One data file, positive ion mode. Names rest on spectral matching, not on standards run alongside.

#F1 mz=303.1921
tall [above 30% of base peak]: 133.0609 [C4H9N2O3+ loss of C10H18O2] / 228.1592 [C12H22NO3+ loss of C2H5NO2]
medium [5-30%]: 69.0692 [C5H9+] / 76.0387 [C2H6NO2+] / 93.0702 [C7H9+] / 97.0649 [C6H9O+] / 135.1165 [C10H15+ loss of C4H12N2O5] / 153.1274 [C10H17O+ loss of C4H10N2O4] / 182.1534 [C11H20NO+ loss of C3H7NO4] / 200.1643 [C11H22NO2+ loss of C3H5NO3] / 210.1487 [C12H20NO2+ loss of C2H7NO3] / 229.1632
short [below 5%]: 107.0856 [C8H11+ loss of C6H16N2O5]
Interpretation: Ion C14H27N2O5+, likely [M+H]+ of C14H26N2O5; structure open. Likely class: Carboxylic acids and derivatives. RT = 6.9 min.
Ranked candidates for C14H26N2O5 [M+H]+: CCCCCCCC(O)CC(=O)NCC(=O)NCC(=O)O (in silico) 0.21; other 0.79

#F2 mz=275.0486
tall [above 30% of base peak]: 144.0442 [C9H6NO+ loss of C4H5NO2S]
medium [5-30%]: 86.0053 [C3H4NS+ loss of C10H7NO3] / 132.0110 [C4H6NO2S+ loss of C9H5NO] / 145.0473 / 275.0486 [C13H11N2O3S+ precursor]
short [below 5%]: 116.0497
Interpretation: Ion C13H11N2O3S+, likely [M+H]+ of C13H10N2O3S; structure open. RT = 7.0 min.
Ranked candidates for C13H10N2O3S [M+H]+: Indolokine A4, O=C(C1=NC(C(=O)O)CS1)c1c[nH]c2ccccc12 0.49; other 0.51

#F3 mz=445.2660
tall [above 30% of base peak]: 90.0547 [C3H8NO2+] / 129.0658 [C5H9N2O2+] / 147.0764 [C5H11N2O3+] / 218.1137 [C8H16N3O4+] / 228.1592 [C12H22NO3+] / 299.1965 [C15H27N2O4+ loss of C5H10N2O3] / 356.2182 [C17H30N3O5+ loss of C3H7NO2]
medium [5-30%]: 101.0709 [C4H9N2O+] / 153.1273 [C10H17O+] / 182.1539 [C11H20NO+] / 200.1649 [C11H22NO2+] / 229.1631 / 300.1993 / 427.2551 [C20H35N4O6+ loss of H2O]
Interpretation: Ion C20H37N4O7+, likely [M+H]+ of C20H36N4O7; structure open. Likely class: Polypeptides. RT = 7.0 min.
Ranked candidates for C20H36N4O7 [M+H]+: CCCCCCCC(O)CC(=O)NCC(=O)NC(C)C(=O)NCC(=O)NC(C)C(=O)O (in silico) 0.15; other 0.85

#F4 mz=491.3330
tall [above 30% of base peak]: 228.1595 [C12H22NO3+] / 246.1699 [C12H24NO4+]
medium [5-30%]: 76.0387 [C2H6NO2+] / 135.1166 [C10H15+] / 153.1275 [C10H17O+] / 247.1732
short [below 5%]: 69.0692 / 83.0850 / 93.0695 / 97.0647 / 107.0854 / 136.1197 / 182.1538 / 229.1626
Interpretation: The ion is C24H47N2O8+. Likely class: Carboxylic acids and derivatives. RT = 7.1 min

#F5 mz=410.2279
tall [above 30% of base peak]: 410.2258 [C18H33N3NaO6+ precursor]
medium [5-30%]: 268.1526 [C12H23NNaO4+ loss of C6H10N2O2] / 339.1889 [C15H28N2NaO5+ loss of C3H5NO]
short [below 5%]: 211.0681 [C7H12N2NaO4+ loss of C11H21NO2] / 269.1551 / 293.1842 [C14H26N2NaO3+ loss of C4H7NO3] / 340.1925
Interpretation: Ion C18H33N3NaO6+, likely [M+Na]+ of C18H33N3O6; structure open. Likely class: Carboxylic acids and derivatives. RT = 7.2 min

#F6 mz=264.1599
tall [above 30% of base peak]: 120.0805 [C8H10N+ phenylalanine immonium] / 166.0863 [C9H12NO2+ (piece *NC(Cc1ccccc1)C(=O)O)]
medium [5-30%]: 103.0540 [C8H7+ loss of C7H15NO3] / 121.0835 / 167.0894
short [below 5%]: 71.0847 [C5H11+ (piece *CCCCC)] / 99.0799 [C6H11O+ (piece *C(=O)CCCCC)] / 107.0483 / 123.0913 / 131.0486 [C9H7O+ loss of C6H15NO2] / 218.1541 [C14H20NO+ loss of CH2O2] / 247.1814
Interpretation: Neutral formula C15H21NO3 ([M+H]+); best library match Phe-C6:0, SMILES CCCCCC(=O)NC(Cc1ccccc1)C(=O)O. No standard was run, so an isomer is possible. RT = 8.0 min

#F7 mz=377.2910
tall [above 30% of base peak]: 135.1168 [C10H15+] / 153.1273 [C10H17O+] / 171.1384 [C10H19O2+]
medium [5-30%]: 69.0694 [C5H9+] / 70.0651 / 93.0691 [C7H9+] / 95.0857 [C7H11+] / 97.0646 [C6H9O+] / 109.1013 [C8H13+] / 111.1172 [C8H15+] / 154.1311 / 172.1417 / 189.1495 [C10H21O3+ loss of C10H20O3] / 362.0859
Interpretation: The ion is C20H41O6+. RT = 8.1 min

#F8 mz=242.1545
tall [above 30% of base peak]: 159.0678 [C10H9NO+•] / 242.1539 [C16H20NO+ precursor]
medium [5-30%]: 158.0598 [C10H8NO+ loss of C6H12] / 160.0720 / 172.0757 [C11H10NO+ loss of C5H10] / 173.0832 [C11H11NO+•] / 184.0759 [C12H10NO+ loss of C4H10] / 185.0824 / 198.0915 [C13H12NO+ loss of C3H8]
short [below 5%]: 130.0648 [C9H8N+ loss of C7H12O] / 144.0813 [C10H10N+ loss of C6H10O] / 174.0873 / 186.0905 [C12H12NO+ loss of C4H8] / 199.0977
Interpretation: The ion is C16H20NO+. Likely class: Quinolines and derivatives. RT = 8.3 min

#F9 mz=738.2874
tall [above 30% of base peak]: 228.1597 [C12H22NO3+] / 285.1811 [C14H25N2O4+] / 312.0398 / 356.2181 [C17H30N3O5+] / 383.0775 / 511.1349 [C17H27N4O12S+] / 738.2866 [C29H48N5O15S+ precursor]
medium [5-30%]: 101.0706 [C4H9N2O+] / 129.0657 [C5H9N2O2+] / 229.1624 / 314.0375 / 385.0743 / 427.2552 / 513.1322
Interpretation: Formula only (level 4): C29H47N5O15S, [M+H]+. RT = 8.6 min

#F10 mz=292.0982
tall [above 30% of base peak]: 246.0917 [C17H12NO+ loss of CH2O2] / 274.0868 [C18H12NO2+ loss of H2O] / 275.0701 [C18H11O3+ loss of NH3] / 292.0971 [C18H14NO3+ precursor]
medium [5-30%]: 191.0859 [C15H11+ loss of C3H3NO3] / 217.0902 / 218.0973 [C16H12N+ loss of C2H2O3] / 219.0794 [C16H11O+ loss of C2H3NO2] / 229.0654 [C17H9O+ loss of CH5NO2] / 247.0764 [C17H11O2+ loss of CH3NO] / 256.0747 [C18H10NO+ loss of 2 H2O] / 257.0836 [C18H11NO+•] / 264.1032 [C17H14NO2+ loss of CO] / 276.0736
Interpretation: Ion C18H14NO3+, likely [M+H]+ of C18H13NO3; structure open. RT = 9.2 min

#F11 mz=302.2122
tall [above 30% of base peak]: 173.0837 [C11H11NO+•] / 284.2009 [C19H26NO+ loss of H2O] / 300.1963 / 302.2115 [C19H28NO2+ precursor]
medium [5-30%]: 144.0812 [C10H10N+ loss of C9H18O2] / 174.0896 / 184.0759 / 186.0915 [C12H12NO+ loss of C7H16O] / 187.0986 / 198.0911 / 285.2042
short [below 5%]: 172.0764 [C11H10NO+ loss of C8H18O] / 199.0985 / 200.1074
Interpretation: Ion C19H28NO2+, likely [M+H]+ of C19H27NO2; structure open. Likely class: Quinolines and derivatives. RT = 9.2 min.
Ranked candidates for C19H27NO2 [M+H]+: CCCCCCCCCc1c(C)c(O)c2ccccc2[n+]1[O-] 0.26; Cc1c(CCCCCCCCCO)[nH]c2ccccc2c1=O (in silico) 0.04; other 0.70

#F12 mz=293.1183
tall [above 30% of base peak]: 215.0857 [C17H11+ loss of C2H6O3] / 243.0802 [C18H11O+ loss of CH6O2] / 261.0911 [C18H13O2+ loss of CH4O] / 278.0937 [C18H14O3+•] / 293.1173 [C19H17O3+ precursor]
medium [5-30%]: 183.0438 [C12H7O2+ loss of C7H10O] / 204.0926 / 205.1025 / 216.0890 / 233.0963 [C17H13O+ loss of C2H4O2] / 242.0720 / 244.0859 / 262.0943 / 279.0977
Interpretation: The ion is C19H17O3+. Likely class: Benzene and substituted derivatives. RT = 9.7 min

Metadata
Sample origin: Burkholderia thailandensis
Mass spectrometer: impact II
Study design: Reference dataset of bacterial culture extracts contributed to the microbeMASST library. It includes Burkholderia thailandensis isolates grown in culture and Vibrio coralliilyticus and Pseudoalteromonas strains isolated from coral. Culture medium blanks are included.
Material: bacterial culture extract
